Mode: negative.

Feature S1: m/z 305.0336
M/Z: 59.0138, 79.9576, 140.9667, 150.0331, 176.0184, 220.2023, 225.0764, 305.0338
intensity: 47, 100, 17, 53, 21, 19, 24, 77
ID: C11H13O8S-; most likely C11H14O8S as [M-H]-. No structure assigned. (p = 0.95). Retention 304 s. CE 53.
Ranked candidates for C11H14O8S [M-H]-: COc1cc(C(O)COC(C)=O)ccc1OS(=O)(=O)O (in silico): 10% | not listed: 90%
Peak formulas, by exact mass: 59.0138: C2H3O2- | 150.0331: C8H6O3-• | 305.0338: C11H13O8S- precursor

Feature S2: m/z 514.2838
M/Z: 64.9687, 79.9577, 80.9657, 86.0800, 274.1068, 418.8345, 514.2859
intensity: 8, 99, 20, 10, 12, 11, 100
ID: [M-H]- of C26H45NO7S: Taurocholic acid, CC(CCC(=O)NCCS(=O)(=O)O)C1CCC2C3C(O)CC4CC(O)CCC4(C)C3CC(O)C12C, or an isomer much like it. Class: Steroids and steroid derivatives. (p = 0.92). Retention 335 s. CE 53.
Ranked candidates for C26H45NO7S [M-H]-: Taurocholic acid, CC(CCC(=O)NCCS(=O)(=O)O)C1CCC2C3C(O)CC4CC(O)CCC4(C)C3CC(O)C12C: 33% | CC(CC(=O)NCCS(=O)(=O)O)CC1CCC2C3C(O)CC4CC(O)CCC4(C)C3CC(O)C12C: 7% | CC(CCC(=O)NCCS(=O)(=O)O)C1CCC2C3(O)CCC4CC(O)CCC4(C)C3CC(O)C12C: 5% | CC(CCC(=O)C(CN)S(=O)(=O)O)C1CCC2C3C(O)CC4CC(O)CCC4(C)C3CC(O)C12C: 5% | CC(CCC(=O)NCCS(=O)(=O)O)C1CCC2C3C(O)CC4CC(O)CCC4(C)C3C(O)CC12C: 4% | not listed: 46%
Peak formulas, by exact mass: 80.9657: HO3S- | 274.1068: C12H18O7-• | 514.2859: C26H44NO7S- precursor

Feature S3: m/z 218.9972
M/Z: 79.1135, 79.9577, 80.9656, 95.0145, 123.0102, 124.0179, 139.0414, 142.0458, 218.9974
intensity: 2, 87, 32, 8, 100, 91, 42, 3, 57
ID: C7H7O6S-; most likely C7H8O6S as [M-H]-. No structure assigned. Class: Organic sulfuric acids and derivatives. (p = 0.94). Retention 394 s. CE 53.
Ranked candidates for C7H8O6S [M-H]-: (4-hydroxy-2-methoxyphenyl) hydrogen sulfate, COc1cc(O)ccc1OS(=O)(=O)O: 14% | COc1cc(OS(=O)(=O)O)ccc1O (in silico): 9% | not listed: 77%
Peak formulas, by exact mass: 80.9656: HO3S- | 95.0145: C5H3O2- | 124.0179: C6H4O3-• | 139.0414: C7H7O3- loss of SO3 | 218.9974: C7H7O6S- precursor

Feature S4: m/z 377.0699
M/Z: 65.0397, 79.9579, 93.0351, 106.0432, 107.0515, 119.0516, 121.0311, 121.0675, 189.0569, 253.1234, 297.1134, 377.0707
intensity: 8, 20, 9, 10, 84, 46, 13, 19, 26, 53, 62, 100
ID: C18H17O7S-; most likely C18H18O7S as [M-H]-. No structure assigned. Class: Furanoid lignans. (p = 0.96). Retention 440 s. CE 53.
Ranked candidates for C18H18O7S [M-H]-: Enterolactone 3''-sulfate, O=C1OCC(Cc2cccc(OS(=O)(=O)O)c2)C1Cc1cccc(O)c1: 30% | Enterolactone 3'-sulfate, O=C1OCC(Cc2cccc(O)c2)C1Cc1cccc(OS(=O)(=O)O)c1: 16% | not listed: 54%
Peak formulas, by exact mass: 65.0397: C5H5- | 93.0351: C6H5O- | 106.0432: C7H6O-• | 107.0515: C7H7O- | 119.0516: C8H7O- | 189.0569: C11H9O3- | 253.1234: C17H17O2- | 297.1134: C18H17O4- loss of SO3 | 377.0707: C18H17O7S- precursor

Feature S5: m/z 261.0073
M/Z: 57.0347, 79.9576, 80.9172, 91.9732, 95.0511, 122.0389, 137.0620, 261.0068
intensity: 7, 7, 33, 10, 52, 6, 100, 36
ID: C9H9O7S-; most likely C9H10O7S as [M-H]-. No structure assigned. (p = 0.98). Retention 467 s. CE 53.
Ranked candidates for C9H10O7S [M-H]-: 3-(3-hydroxy-5-sulfooxyphenyl)propanoic acid, O=C(O)CCc1cc(O)cc(OS(=O)(=O)O)c1: 17% | not listed: 83%
Peak formulas, by exact mass: 57.0347: C3H5O- | 95.0511: C6H7O- | 137.0620: C8H9O2- | 261.0068: C9H9O7S- precursor

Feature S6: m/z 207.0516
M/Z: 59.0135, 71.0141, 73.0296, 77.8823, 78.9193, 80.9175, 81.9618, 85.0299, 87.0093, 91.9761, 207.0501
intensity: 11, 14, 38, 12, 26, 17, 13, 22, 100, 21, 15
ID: Composition C7H11O7-; not identified further. (p = 0.91). Retention 470 s. CE 53.
Peak formulas, by exact mass: 59.0135: C2H3O2- | 71.0141: C3H3O2- | 73.0296: C3H5O2- | 85.0299: C4H5O2- | 87.0093: C3H3O3- | 207.0501: C7H11O7- precursor

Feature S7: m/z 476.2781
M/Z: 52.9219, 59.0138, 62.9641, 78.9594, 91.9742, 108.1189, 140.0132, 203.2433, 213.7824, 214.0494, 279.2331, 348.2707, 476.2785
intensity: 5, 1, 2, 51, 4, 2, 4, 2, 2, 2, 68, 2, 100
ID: [M-H]- of LPE 18:2, C23H44NO7P (rule-based lipid annotation). Retention 476 s. CE 53.
Peak formulas, by exact mass: 78.9594: O3P- | 140.0132: C2H7NO4P- | 279.2331: C18H31O2- | 476.2785: C23H43NO7P- precursor

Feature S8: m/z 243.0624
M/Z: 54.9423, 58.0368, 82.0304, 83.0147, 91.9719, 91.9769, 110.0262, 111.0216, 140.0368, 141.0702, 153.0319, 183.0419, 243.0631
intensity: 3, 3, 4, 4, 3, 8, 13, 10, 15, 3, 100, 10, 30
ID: Composition C9H11N2O6-; not identified further. Class: Nucleoside and nucleotide analogues. (p = 1.00). Retention 480 s. CE 53.
Peak formulas, by exact mass: 82.0304: C4H4NO- | 83.0147: C4H3O2- | 140.0368: C6H6NO3- | 153.0319: C6H5N2O3- loss of C3H6O3 | 183.0419: C7H7N2O4- loss of C2H4O2 | 243.0631: C9H11N2O6- precursor

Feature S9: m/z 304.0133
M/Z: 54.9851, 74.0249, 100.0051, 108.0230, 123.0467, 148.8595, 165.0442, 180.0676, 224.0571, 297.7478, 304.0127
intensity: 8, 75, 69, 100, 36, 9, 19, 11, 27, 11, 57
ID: C10H10NO8S-; most likely C10H11NO8S as [M-H]-. No structure assigned. Class: Carboxylic acids and derivatives. (p = 0.99). Retention 480 s. CE 53.
Ranked candidates for C10H11NO8S [M-H]-: COc1cc(C(=O)NCC(=O)O)ccc1OS(=O)(=O)O (in silico): 20% | not listed: 80%
Peak formulas, by exact mass: 74.0249: C2H4NO2- | 100.0051: C3H2NO3- | 108.0230: C6H4O2-• | 165.0442: C8H7NO3-• | 180.0676: C9H10NO3- | 224.0571: C10H10NO5- loss of SO3 | 304.0127: C10H10NO8S- precursor

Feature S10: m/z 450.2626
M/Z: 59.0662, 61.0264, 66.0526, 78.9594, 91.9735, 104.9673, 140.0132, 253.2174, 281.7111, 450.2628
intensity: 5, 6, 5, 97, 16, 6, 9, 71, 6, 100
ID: Level 3: LPE 16:1 | C21H42NO7P | [M-H]-. Retention 486 s. CE 53.
Peak formulas, by exact mass: 78.9594: O3P- | 140.0132: C2H7NO4P- | 253.2174: C16H29O2- | 450.2628: C21H41NO7P- precursor

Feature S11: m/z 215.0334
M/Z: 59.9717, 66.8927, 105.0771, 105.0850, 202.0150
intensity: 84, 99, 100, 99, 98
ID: No confident match or formula. Retention 513 s. CE 53.

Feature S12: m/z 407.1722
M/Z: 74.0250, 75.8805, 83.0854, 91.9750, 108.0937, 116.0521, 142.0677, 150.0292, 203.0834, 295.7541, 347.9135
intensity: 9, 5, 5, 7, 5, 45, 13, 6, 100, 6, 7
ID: Composition C22H23N4O4-; not identified further. Class: Indoles and derivatives. This ion alone may not settle the call. (p = 0.91). Retention 536 s. CE 53.
Peak formulas, by exact mass: 74.0250: C2H4NO2- | 142.0677: C10H8N- | 203.0834: C11H11N2O2-

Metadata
Organism: Rattus norvegicus
MS platform: Thermo Q Exactive Orbitrap
Study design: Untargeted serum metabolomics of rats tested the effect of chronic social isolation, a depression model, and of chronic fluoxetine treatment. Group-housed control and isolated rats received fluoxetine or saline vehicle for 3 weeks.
Time: 3 weeks treatment
Treatment: vehicle (saline)
Material: serum
Health: control (group housed)
Run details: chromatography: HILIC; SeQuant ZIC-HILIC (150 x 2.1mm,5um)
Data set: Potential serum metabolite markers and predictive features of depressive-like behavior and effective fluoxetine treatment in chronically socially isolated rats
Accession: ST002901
